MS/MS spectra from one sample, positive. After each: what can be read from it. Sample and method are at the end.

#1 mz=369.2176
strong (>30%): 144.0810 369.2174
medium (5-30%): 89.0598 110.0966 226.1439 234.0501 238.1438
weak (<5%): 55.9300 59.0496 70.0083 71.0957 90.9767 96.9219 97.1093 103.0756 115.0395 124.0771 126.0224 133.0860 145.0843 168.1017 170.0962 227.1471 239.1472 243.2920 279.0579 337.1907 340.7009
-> C22H29N2O3+; most likely C22H28N2O3 as [M+H]+. No structure assigned. Eluted at 209 s.
Possible structures for C22H28N2O3 [M+H]+ (probability): Hirsutine, CCC1CN2CCc3c([nH]c4ccccc34)C2CC1C(=COC)C(=O)OC: 0.14; COC(=O)C1C(OC)CCC2CN3CCc4c([nH]c5ccccc45)C3CC21: 0.11; CCOC(=O)C1C(O)CCC2CN3CCc4c([nH]c5ccccc45)C3CC21: 0.07; other: 0.68
Fragment ions: 369.2174 = precursor; 337.1907 = C21H25N2O2+; 238.1438 = C13H20NO3+; 226.1439 = C12H20NO3+; 170.0962 = C12H12N+; 168.1017 = C9H14NO2+; 144.0810 = C10H10N+; 115.0395 = C5H7O3+; 110.0966 = C7H12N+; 103.0756 = C5H11O2+; 59.0496 = C3H7O+

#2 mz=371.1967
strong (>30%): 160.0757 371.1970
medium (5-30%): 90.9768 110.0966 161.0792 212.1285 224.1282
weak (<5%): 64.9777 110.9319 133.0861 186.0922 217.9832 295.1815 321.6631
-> Ion formula C21H27N2O4+; adduct and structure open. Eluted at 168 s.
Fragment ions: 371.1970 = precursor; 295.1815 = C19H23N2O+; 224.1282 = C12H18NO3+; 212.1285 = C11H18NO3+; 186.0922 = C12H12NO+; 160.0757 = C10H10NO+; 110.0966 = C7H12N+

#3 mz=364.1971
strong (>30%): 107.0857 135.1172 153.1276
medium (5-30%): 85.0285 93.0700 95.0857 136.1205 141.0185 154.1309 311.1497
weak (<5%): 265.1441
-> C16H30NO8+; most likely C16H26O8 as [M+NH4]+. No structure assigned. Likely class: Organooxygen compounds. Eluted at 182 s.
Fragment ions: 311.1497 = C16H23O6+; 265.1441 = C15H21O4+; 153.1276 = C10H17O+; 141.0185 = C6H5O4+; 135.1172 = C10H15+; 107.0857 = C8H11+; 95.0857 = C7H11+; 93.0700 = C7H9+; 85.0285 = C4H5O2+

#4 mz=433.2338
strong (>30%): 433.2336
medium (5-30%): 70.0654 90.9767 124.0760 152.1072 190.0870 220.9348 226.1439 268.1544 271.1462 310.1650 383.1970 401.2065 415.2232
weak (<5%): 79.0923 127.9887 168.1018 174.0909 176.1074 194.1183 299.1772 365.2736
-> C23H33N2O6+; most likely C23H32N2O6 as [M+H]+. No structure assigned. Eluted at 174 s.
Possible structures for C23H32N2O6 [M+H]+ (probability): CCC1CN2CCC3(O)c4c(cccc4OC)NC3(O)C2CC1C(=COC)C(=O)OC: 0.25; other: 0.75
Fragment ions: 433.2336 = precursor; 415.2232 = C23H31N2O5+; 383.1970 = C22H27N2O4+; 310.1650 = C16H24NO5+; 268.1544 = C14H22NO4+; 226.1439 = C12H20NO3+; 194.1183 = C11H16NO2+; 190.0870 = C11H12NO2+; 176.1074 = C11H14NO+; 174.0909 = C11H12NO+; 168.1018 = C9H14NO2+; 152.1072 = C9H14NO+; 124.0760 = C7H10NO+; 70.0654 = C4H8N+

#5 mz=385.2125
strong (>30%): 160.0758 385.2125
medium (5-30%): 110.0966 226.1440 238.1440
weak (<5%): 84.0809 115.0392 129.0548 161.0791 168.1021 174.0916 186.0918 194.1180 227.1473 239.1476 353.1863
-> Ion formula C22H29N2O4+; adduct and structure open. Likely class: Corynanthean-type alkaloids. Eluted at 189 s.
Fragment ions: 385.2125 = precursor; 353.1863 = C21H25N2O3+; 238.1440 = C13H20NO3+; 226.1440 = C12H20NO3+; 194.1180 = C11H16NO2+; 186.0918 = C12H12NO+; 174.0916 = C11H12NO+; 168.1021 = C9H14NO2+; 160.0758 = C10H10NO+; 129.0548 = C6H9O3+; 115.0392 = C5H7O3+; 110.0966 = C7H12N+; 84.0809 = C5H10N+

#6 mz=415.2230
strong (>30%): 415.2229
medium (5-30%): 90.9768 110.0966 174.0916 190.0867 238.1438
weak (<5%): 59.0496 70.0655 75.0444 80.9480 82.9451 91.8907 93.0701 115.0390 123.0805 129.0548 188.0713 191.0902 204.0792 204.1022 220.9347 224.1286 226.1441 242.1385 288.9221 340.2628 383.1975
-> C23H31N2O5+; most likely C23H30N2O5 as [M+H]+. No structure assigned. Eluted at 202 s.
Possible structures for C23H30N2O5 [M+H]+ (probability): 7-Hydroxymitragynine, CCC1CN2CCC3(O)C(=Nc4cccc(OC)c43)C2CC1C(=COC)C(=O)OC: 0.26; CCC1CN2CCC3(Nc4cccc(OC)c4C3=O)C2CC1C(=COC)C(=O)OC: 0.12; CCC1CN2CCC3(O)C(=Nc4cccc(OC)c43)C2CC1C(=CCO)C(=O)OC: 0.05; CCC1CN2CCC3(C(=O)Nc4cccc(OC)c43)C2CC1C(=COC)C(=O)OC: 0.05; other: 0.52
Fragment ions: 415.2229 = precursor; 383.1975 = C22H27N2O4+; 242.1385 = C12H20NO4+; 238.1438 = C13H20NO3+; 226.1441 = C12H20NO3+; 224.1286 = C12H18NO3+; 204.1022 = C12H14NO2+; 190.0867 = C11H12NO2+; 188.0713 = C11H10NO2+; 174.0916 = C11H12NO+; 129.0548 = C6H9O3+; 123.0805 = C8H11O+; 115.0390 = C5H7O3+; 110.0966 = C7H12N+; 93.0701 = C7H9+; 75.0444 = C3H7O2+; 70.0655 = C4H8N+; 59.0496 = C3H7O+

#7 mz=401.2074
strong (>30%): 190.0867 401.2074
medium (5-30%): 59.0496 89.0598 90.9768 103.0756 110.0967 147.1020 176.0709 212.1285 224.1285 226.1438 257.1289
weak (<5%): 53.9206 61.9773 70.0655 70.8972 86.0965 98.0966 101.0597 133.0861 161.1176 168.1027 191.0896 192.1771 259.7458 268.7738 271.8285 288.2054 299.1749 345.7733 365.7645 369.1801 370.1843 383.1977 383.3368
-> C22H29N2O5+; most likely C22H28N2O5 as [M+H]+. No structure assigned. Eluted at 182 s.
Possible structures for C22H28N2O5 [M+H]+ (probability): CCC1CN2CCC3(O)C(=Nc4cccc(OC)c43)C2CC1C(=COC)C(=O)O (in silico): 0.05; CCC1CN2CCC3(O)C(=Nc4cccc(OC)c43)C2CC1C(=CO)C(=O)OC (in silico): 0.05; other: 0.90
Fragment ions: 401.2074 = precursor; 383.1977 = C22H27N2O4+; 257.1289 = C15H17N2O2+; 226.1438 = C12H20NO3+; 224.1285 = C12H18NO3+; 212.1285 = C11H18NO3+; 190.0867 = C11H12NO2+; 176.0709 = C10H10NO2+; 168.1027 = C9H14NO2+; 161.1176 = C8H17O3+; 147.1020 = C7H15O3+; 110.0967 = C7H12N+; 103.0756 = C5H11O2+; 101.0597 = C5H9O2+; 98.0966 = C6H12N+; 86.0965 = C5H12N+; 70.0655 = C4H8N+; 59.0496 = C3H7O+

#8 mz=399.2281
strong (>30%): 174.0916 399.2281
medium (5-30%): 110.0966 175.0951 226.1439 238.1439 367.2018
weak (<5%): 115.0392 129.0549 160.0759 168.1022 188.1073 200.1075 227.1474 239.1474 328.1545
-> [M+H]+, C23H30N2O4, CCC1CN2CCc3c([nH]c4cccc(OC)c34)C2CC1C(=COC)C(=O)OC, Mitragynine [level 2]. Belongs to Alkaloids and derivatives / Corynanthean-type alkaloids. Eluted at 226 s.
Fragment ions: 399.2281 = precursor; 367.2018 = C22H27N2O3+; 328.1545 = C19H22NO4+; 238.1439 = C13H20NO3+; 226.1439 = C12H20NO3+; 200.1075 = C13H14NO+; 188.1073 = C12H14NO+; 174.0916 = C11H12NO+; 168.1022 = C9H14NO2+; 160.0759 = C10H10NO+; 129.0549 = C6H9O3+; 110.0966 = C7H12N+

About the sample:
Species: Homo sapiens
Mass spectrometer: Q Exactive
Study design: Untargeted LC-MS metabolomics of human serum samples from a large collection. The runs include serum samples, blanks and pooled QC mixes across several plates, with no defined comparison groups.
Material: serum
Project: U19 T1000 Serum Untargeted Metabolomics
Keywords: metabolomics, serum, untargeted metabolomics
